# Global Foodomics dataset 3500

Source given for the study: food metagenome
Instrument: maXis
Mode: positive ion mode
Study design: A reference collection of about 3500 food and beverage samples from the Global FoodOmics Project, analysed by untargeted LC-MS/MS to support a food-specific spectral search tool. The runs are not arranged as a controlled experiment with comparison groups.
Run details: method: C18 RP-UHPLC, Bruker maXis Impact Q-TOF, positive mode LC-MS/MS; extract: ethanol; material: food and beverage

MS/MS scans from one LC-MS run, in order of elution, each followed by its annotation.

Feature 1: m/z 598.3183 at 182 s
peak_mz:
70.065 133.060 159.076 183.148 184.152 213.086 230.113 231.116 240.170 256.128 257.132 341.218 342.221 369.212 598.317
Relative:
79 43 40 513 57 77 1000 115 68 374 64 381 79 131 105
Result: C26H44N7O9+; most likely C26H43N7O9 as [M+H]+. No structure assigned. Estimated probability 0.97.
Ranked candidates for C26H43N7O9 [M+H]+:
  CCC(C)C(NC(=O)C1CCCN1C(=O)CNC(=O)C(N)C(C)O)C(=O)N1CCCC1C(=O)NC(CC(N)=O)C(=O)O (in silico): 0.15
  something else: 0.85
Peak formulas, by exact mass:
  70.065: C4H8N+
  133.060: C4H9N2O3+
  159.076: C6H11N2O3+
  183.148: C10H19N2O+
  240.170: C12H22N3O2+
  598.317: precursor

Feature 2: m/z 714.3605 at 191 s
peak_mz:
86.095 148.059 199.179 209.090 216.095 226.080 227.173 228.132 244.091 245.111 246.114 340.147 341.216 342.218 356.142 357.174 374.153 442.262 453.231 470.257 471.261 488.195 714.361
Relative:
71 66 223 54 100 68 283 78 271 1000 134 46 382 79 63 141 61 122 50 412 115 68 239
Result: C31H52N7O12+; most likely C31H51N7O12 as [M+H]+. No structure assigned. Estimated probability 0.97.
Peak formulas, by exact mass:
  86.095: C5H12N+
  148.059: C5H10NO4+
  199.179: C11H23N2O+
  209.090: C10H13N2O3+
  227.173: C12H23N2O2+
  228.132: C10H18N3O3+
  714.361: precursor

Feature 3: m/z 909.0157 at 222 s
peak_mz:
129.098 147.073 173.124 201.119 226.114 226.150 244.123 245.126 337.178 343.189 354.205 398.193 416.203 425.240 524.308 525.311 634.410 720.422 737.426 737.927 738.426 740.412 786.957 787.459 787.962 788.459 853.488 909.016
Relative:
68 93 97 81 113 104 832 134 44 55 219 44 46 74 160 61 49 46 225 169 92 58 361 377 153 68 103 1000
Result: No confident match or formula.

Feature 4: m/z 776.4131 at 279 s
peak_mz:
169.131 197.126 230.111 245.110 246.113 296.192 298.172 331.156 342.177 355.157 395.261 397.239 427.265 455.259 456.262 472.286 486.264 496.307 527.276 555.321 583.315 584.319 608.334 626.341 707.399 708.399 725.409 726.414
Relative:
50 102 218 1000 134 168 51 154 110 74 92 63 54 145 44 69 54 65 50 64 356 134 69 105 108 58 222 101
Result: Not annotated.

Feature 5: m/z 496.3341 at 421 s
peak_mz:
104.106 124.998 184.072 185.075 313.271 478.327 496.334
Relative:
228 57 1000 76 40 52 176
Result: Composition C24H51NO7P+; not identified further. Estimated probability 0.99.
Peak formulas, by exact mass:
  104.106: C5H14NO+
  124.998: C2H6O4P+
  184.072: C5H15NO4P+
  313.271: C19H37O3+
  478.327: C24H49NO6P+ loss of H2O
  496.334: precursor
